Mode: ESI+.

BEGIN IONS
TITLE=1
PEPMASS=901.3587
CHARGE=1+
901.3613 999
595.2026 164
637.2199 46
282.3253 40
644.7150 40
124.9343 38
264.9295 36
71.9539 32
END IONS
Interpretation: No annotation. Observed at 4.4 min.

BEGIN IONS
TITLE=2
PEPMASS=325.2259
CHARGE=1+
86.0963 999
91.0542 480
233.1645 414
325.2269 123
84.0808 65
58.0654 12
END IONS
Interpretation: [M]+, C21H29N2O, c1(C[N+](CC)(CC)CC(=O)Nc2c(C)cccc2C)ccccc1, Denatonium [level 2]. Class: Organic acids and derivatives / Carboxylic acids and derivatives. Observed at 4.5 min.
Annotated peaks: 325.2269 = C21H29N2O+ precursor; 233.1645 = C14H21N2O+ loss of C7H8; 91.0542 = C7H7+ benzyl/tropylium; 86.0963 = C5H12N+; 84.0808 = C5H10N+; 58.0654 = C3H8N+

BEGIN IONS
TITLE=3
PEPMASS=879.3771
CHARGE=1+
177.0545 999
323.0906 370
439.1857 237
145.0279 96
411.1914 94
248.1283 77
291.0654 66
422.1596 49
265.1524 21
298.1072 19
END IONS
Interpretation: Not annotated. Observed at 4.4 min.

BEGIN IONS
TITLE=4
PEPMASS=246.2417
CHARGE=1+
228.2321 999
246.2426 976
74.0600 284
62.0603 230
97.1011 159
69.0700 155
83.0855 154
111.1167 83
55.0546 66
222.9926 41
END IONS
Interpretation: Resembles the [M+H]+ spectrum of N-(10-hydroxy-10-methylundecyl)acetamide (CC(=O)NCCCCCCCCCC(C)(C)O, m/z 244.2271); the precursor differs by +H2. (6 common, 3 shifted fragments) That gives C14H31NO2 ([M+H]+). Most simply two more hydrogens (a reduced form), position undetermined. The formula is firmer than the structure. Observed at 4.5 min.
Annotated peaks: 246.2426 = C14H32NO2+ precursor; 228.2321 = C14H30NO+ loss of H2O; 111.1167 = C8H15+; 97.1011 = C7H13+; 83.0855 = C6H11+; 74.0600 = C3H8NO+; 69.0700 = C5H9+; 62.0603 = C2H8NO+; 55.0546 = C4H7+

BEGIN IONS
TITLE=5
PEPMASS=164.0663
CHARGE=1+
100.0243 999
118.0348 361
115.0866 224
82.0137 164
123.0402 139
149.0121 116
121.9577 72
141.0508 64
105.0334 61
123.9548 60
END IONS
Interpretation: No annotation. Observed at 4.5 min.

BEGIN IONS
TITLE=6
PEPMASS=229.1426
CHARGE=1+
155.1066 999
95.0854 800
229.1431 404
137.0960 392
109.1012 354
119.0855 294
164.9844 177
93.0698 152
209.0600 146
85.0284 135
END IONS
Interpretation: Likely formula C12H20O4 ([M+H]+, ion C12H21O4+). Observed at 4.5 min.
Annotated peaks: 229.1431 = C12H21O4+ precursor; 155.1066 = C9H15O2+ loss of C3H6O2; 137.0960 = C9H13O+ loss of C3H8O3; 119.0855 = C9H11+; 109.1012 = C8H13+; 95.0854 = C7H11+; 93.0698 = C7H9+; 85.0284 = C4H5O2+

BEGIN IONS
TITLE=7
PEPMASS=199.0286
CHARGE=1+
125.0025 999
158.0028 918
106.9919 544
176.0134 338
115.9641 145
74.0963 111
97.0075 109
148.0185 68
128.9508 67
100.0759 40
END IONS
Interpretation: Unassigned. Observed at 4.5 min.

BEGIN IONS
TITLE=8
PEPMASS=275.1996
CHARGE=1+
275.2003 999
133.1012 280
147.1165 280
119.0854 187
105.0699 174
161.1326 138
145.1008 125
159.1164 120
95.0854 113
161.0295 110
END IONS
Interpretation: The ion is C18H27O2+. Likely class: Fatty Acyls. Observed at 4.5 min.
Annotated peaks: 275.2003 = C18H27O2+ precursor; 161.1326 = C12H17+; 159.1164 = C12H15+; 147.1165 = C11H15+; 145.1008 = C11H13+; 133.1012 = C10H13+; 119.0854 = C9H11+; 105.0699 = C8H9+; 95.0854 = C7H11+

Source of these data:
Sample origin: Elephas maximus
Acquired on: Q Exactive
Sample: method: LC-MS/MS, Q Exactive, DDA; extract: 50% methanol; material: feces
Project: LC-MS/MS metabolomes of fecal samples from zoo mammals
Keywords: Feces
